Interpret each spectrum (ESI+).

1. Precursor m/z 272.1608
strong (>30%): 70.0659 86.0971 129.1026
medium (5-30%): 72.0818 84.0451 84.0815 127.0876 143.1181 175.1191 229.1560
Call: C12H22N3O4+; most likely C12H21N3O4 as [M+H]+. No structure assigned. Class: Carboxylic acids and derivatives. Retention time: 0.5 min.
Annotated peaks: 70.0659 = C4H8N+; 72.0818 = C4H10N+; 84.0451 = C4H6NO+ loss of C8H16N2O3; 84.0815 = C5H10N+ loss of C7H12N2O4; 86.0971 = C5H12N+ loss of C7H10N2O4; 127.0876 = C6H11N2O+ loss of C6H11NO3; 129.1026 = C6H13N2O+ loss of C6H9NO3; 143.1181 = C7H15N2O+ loss of C5H7NO3; 229.1560 = C11H21N2O3+ loss of HNCO

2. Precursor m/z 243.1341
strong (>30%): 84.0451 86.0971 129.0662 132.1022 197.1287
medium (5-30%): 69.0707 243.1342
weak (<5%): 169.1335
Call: Composition C11H19N2O4+; not identified further. Class: Carboxylic acids and derivatives. Retention time: 0.5 min.
Annotated peaks: 69.0707 = C5H9+ loss of C6H10N2O4; 84.0451 = C4H6NO+ loss of C7H13NO3; 86.0971 = C5H12N+ loss of C6H7NO4; 129.0662 = C5H9N2O2+ loss of C6H10O2; 132.1022 = C6H14NO2+ loss of C5H5NO2; 169.1335 = C9H17N2O+ loss of C2H2O3; 197.1287 = C10H17N2O2+ loss of CH2O2; 243.1342 = C11H19N2O4+ precursor

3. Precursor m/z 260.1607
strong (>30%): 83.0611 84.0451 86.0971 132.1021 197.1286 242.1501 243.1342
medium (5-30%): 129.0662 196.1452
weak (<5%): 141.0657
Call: Level 3: related to the [M+H]+ ion of gamma-Glutamylleucine, CC(C)CC(NC(=O)CCC(N)C(=O)O)C(=O)O, with +HN -O (-0.9840 Da). That gives C11H21N3O4 ([M+H]+). Treat the relationship as a lead only. Retention time: 0.5 min.
Annotated peaks: 83.0611 = C4H7N2+ loss of C7H15NO4; 84.0451 = C4H6NO+ loss of C7H16N2O3; 86.0971 = C5H12N+ loss of C6H10N2O4; 129.0662 = C5H9N2O2+ loss of C6H13NO2; 132.1021 = C6H14NO2+ loss of C5H8N2O2; 141.0657 = C6H9N2O2+ loss of C5H13NO2; 197.1286 = C10H17N2O2+ loss of CH5NO2; 242.1501 = C11H20N3O3+ loss of H2O; 243.1342 = C11H19N2O4+ loss of NH3

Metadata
Source: Homo sapiens
Instrument: Q Exactive
Preparation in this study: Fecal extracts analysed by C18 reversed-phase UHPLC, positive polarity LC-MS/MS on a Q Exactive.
Sample metadata: time: day 10; material: feces; method: C18 RP-UHPLC, positive LC-MS/MS, Q Exactive
Study: SEED - Hyperbaric Follow-Up Nov 2020
